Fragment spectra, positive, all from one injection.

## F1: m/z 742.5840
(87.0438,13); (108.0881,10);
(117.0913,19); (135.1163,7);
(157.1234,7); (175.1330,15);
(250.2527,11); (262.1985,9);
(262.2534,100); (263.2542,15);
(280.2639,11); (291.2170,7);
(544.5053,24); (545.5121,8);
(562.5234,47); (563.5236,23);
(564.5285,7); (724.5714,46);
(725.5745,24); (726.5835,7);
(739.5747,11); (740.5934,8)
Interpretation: C42H80NO9+; most likely C42H79NO9 as [M+H]+. No structure assigned. Class: Sphingolipids. (p = 0.96). RT = 546 s.
Peak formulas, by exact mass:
- 724.5714 = C42H78NO8+ loss of H2O
- 562.5234 = C36H68NO3+
- 545.5121 = C33H69O5+
- 291.2170 = C15H31O5+
- 280.2639 = C18H34NO+
- 262.2534 = C18H32N+
- 250.2527 = C17H32N+
- 175.1330 = C9H19O3+
- 157.1234 = C9H17O2+
- 135.1163 = C10H15+
- 117.0913 = C6H13O2+
- 87.0438 = C4H7O2+

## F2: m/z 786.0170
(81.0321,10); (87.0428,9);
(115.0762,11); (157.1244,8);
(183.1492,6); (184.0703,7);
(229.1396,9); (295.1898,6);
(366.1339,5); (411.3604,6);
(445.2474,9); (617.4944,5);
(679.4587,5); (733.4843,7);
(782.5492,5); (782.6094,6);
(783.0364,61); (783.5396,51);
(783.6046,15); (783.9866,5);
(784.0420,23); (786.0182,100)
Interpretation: Unassigned. RT = 530 s

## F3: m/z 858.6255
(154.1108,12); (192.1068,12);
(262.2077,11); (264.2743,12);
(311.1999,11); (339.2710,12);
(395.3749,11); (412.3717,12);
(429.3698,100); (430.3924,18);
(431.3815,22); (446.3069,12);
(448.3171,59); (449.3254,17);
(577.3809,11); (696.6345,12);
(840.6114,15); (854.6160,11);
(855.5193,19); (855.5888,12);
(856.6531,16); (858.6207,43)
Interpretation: Not annotated. RT = 509 s

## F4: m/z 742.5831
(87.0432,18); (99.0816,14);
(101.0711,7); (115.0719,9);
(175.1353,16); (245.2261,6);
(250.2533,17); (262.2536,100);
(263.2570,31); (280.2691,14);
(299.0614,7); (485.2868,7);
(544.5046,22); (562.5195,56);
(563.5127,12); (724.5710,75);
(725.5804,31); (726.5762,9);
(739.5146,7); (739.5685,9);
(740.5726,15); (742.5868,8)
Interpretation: C42H80NO9+; most likely C42H79NO9 as [M+H]+. No structure assigned. Class: Sphingolipids. (p = 0.95). RT = 542 s.
Peak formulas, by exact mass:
- 742.5868 = C42H80NO9+ precursor
- 725.5804 = C42H79NO8+•
- 724.5710 = C42H78NO8+ loss of H2O
- 562.5195 = C36H68NO3+
- 262.2536 = C18H32N+
- 250.2533 = C17H32N+
- 245.2261 = C18H29+
- 175.1353 = C12H17N+•
- 99.0816 = C6H11O+
- 87.0432 = C4H7O2+

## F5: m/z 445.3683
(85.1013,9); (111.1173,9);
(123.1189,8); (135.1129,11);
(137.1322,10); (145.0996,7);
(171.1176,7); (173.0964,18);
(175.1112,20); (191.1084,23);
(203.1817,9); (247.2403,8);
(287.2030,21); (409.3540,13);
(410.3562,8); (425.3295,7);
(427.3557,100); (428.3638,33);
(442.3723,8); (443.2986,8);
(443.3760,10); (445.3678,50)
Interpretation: Composition C29H49O3+; not identified further. (p = 0.97). RT = 447 s.
Peak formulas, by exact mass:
- 445.3678 = C29H49O3+ precursor
- 428.3638 = C29H48O2+•
- 427.3557 = C29H47O2+ loss of H2O
- 175.1112 = C12H15O+
- 173.0964 = C12H13O+
- 171.1176 = C13H15+
- 137.1322 = C10H17+
- 111.1173 = C8H15+
- 85.1013 = C6H13+
Candidates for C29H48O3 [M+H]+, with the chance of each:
- CCC(CCC(C)C1CCC2C1(C)CCC1C23C=CC2(CC(O)CCC12C)OO3)C(C)C 15%
- CCC(CCC(C)C1CCC2C3=C(CCC21C)C1(C)CCC(O)CC12OC2C3O)C(C)C 9%
- CC(C)C(C)C(C)CC(C)C1CCC2C1(C)CCC1C23C=CC2(CC(O)CCC12C)OO3 3%
- something else 73%

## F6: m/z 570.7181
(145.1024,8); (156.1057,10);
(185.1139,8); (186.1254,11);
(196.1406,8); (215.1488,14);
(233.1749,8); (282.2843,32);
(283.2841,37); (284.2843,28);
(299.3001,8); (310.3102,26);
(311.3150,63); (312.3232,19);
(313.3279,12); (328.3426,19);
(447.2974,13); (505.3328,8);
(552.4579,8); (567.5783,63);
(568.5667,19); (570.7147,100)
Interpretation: No confident match or formula. RT = 538 s

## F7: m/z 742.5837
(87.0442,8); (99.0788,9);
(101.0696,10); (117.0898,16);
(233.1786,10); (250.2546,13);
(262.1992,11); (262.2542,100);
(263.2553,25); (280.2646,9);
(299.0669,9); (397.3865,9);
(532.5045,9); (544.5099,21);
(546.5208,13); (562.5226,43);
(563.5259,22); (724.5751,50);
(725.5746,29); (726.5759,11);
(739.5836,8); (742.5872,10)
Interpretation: C42H80NO9+; most likely C42H79NO9 as [M+H]+. No structure assigned. Class: Sphingolipids. (p = 0.96). RT = 541 s.
Peak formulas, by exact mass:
- 742.5872 = C42H80NO9+ precursor
- 724.5751 = C42H78NO8+ loss of H2O
- 562.5226 = C36H68NO3+
- 544.5099 = C36H66NO2+
- 280.2646 = C18H34NO+
- 262.2542 = C18H32N+
- 250.2546 = C17H32N+
- 233.1786 = C15H23NO+•
- 87.0442 = C4H7O2+

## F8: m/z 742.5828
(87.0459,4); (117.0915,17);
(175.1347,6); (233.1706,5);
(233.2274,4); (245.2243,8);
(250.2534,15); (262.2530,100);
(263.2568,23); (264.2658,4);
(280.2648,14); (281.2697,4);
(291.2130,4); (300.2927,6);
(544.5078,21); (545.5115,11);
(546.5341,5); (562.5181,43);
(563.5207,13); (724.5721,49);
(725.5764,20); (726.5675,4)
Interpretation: C42H80NO9+; most likely C42H79NO9 as [M+H]+. No structure assigned. Class: Sphingolipids. (p = 0.97). RT = 545 s.
Peak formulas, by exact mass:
- 724.5721 = C42H78NO8+ loss of H2O
- 562.5181 = C36H68NO3+
- 544.5078 = C36H66NO2+
- 280.2648 = C18H34NO+
- 262.2530 = C18H32N+
- 250.2534 = C17H32N+
- 233.2274 = C17H29+
- 117.0915 = C6H13O2+

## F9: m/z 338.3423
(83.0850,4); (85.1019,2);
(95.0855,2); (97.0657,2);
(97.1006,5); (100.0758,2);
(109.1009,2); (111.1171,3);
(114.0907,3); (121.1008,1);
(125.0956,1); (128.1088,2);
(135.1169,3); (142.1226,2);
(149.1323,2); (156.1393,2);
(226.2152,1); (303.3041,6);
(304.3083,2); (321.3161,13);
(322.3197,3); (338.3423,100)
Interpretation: [M+H]+ of FA 22:1 amide, C22H43NO; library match, given at the level the spectrum supports. Class: fatty acid amide. RT = 499 s.
Peak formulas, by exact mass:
- 338.3423 = C22H44NO+ precursor
- 321.3161 = C22H41O+ loss of NH3
- 303.3041 = C22H39+ loss of H2O + NH3
- 156.1393 = C9H18NO+
- 149.1323 = C11H17+
- 142.1226 = C8H16NO+
- 135.1169 = C10H15+
- 125.0956 = C8H13O+
- 121.1008 = C9H13+
- 114.0907 = C6H12NO+
- 111.1171 = C8H15+
- 109.1009 = C8H13+
- 100.0758 = C5H10NO+
- 97.1006 = C7H13+
- 97.0657 = C6H9O+
- 95.0855 = C7H11+
- 85.1019 = C6H13+
- 83.0850 = C6H11+

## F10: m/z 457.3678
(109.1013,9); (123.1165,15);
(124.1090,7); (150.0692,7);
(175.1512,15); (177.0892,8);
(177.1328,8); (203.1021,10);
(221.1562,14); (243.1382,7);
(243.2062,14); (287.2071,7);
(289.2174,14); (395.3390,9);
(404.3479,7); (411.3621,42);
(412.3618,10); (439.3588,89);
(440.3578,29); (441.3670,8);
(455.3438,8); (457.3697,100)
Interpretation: Composition C30H49O3+; not identified further. (p = 1.00). RT = 482 s.
Peak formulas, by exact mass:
- 457.3697 = C30H49O3+ precursor
- 439.3588 = C30H47O2+ loss of H2O
- 411.3621 = C29H47O+ loss of CH2O2
- 289.2174 = C19H29O2+
- 243.1382 = C16H19O2+
- 123.1165 = C9H15+
- 109.1013 = C8H13+

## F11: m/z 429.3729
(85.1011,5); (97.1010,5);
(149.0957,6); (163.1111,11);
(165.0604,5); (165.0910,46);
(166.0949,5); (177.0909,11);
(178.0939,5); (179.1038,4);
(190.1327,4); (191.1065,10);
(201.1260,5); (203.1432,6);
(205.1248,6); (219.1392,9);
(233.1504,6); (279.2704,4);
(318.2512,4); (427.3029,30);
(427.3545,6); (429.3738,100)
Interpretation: Composition C29H49O2+; not identified further. (p = 0.97). RT = 544 s.
Peak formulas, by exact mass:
- 429.3738 = C29H49O2+ precursor
- 219.1392 = C14H19O2+
- 203.1432 = C14H19O+
- 191.1065 = C12H15O2+
- 177.0909 = C11H13O2+
- 165.0910 = C10H13O2+
- 163.1111 = C11H15O+
- 149.0957 = C10H13O+
- 97.1010 = C7H13+
- 85.1011 = C6H13+

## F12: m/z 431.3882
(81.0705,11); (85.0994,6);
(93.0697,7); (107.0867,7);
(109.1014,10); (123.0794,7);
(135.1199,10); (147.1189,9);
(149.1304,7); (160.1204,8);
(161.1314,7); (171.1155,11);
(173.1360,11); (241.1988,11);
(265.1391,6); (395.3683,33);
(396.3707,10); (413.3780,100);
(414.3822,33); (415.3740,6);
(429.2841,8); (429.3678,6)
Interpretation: Composition C29H51O2+; not identified further. (p = 1.00). RT = 469 s.
Peak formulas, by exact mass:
- 413.3780 = C29H49O+ loss of H2O
- 395.3683 = C29H47+ loss of 2 H2O
- 109.1014 = C8H13+
- 93.0697 = C7H9+
- 81.0705 = C6H9+

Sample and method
Source: Homo sapiens
Mass spectrometer: maXis
Material: feces
Title: Danone fermentation study
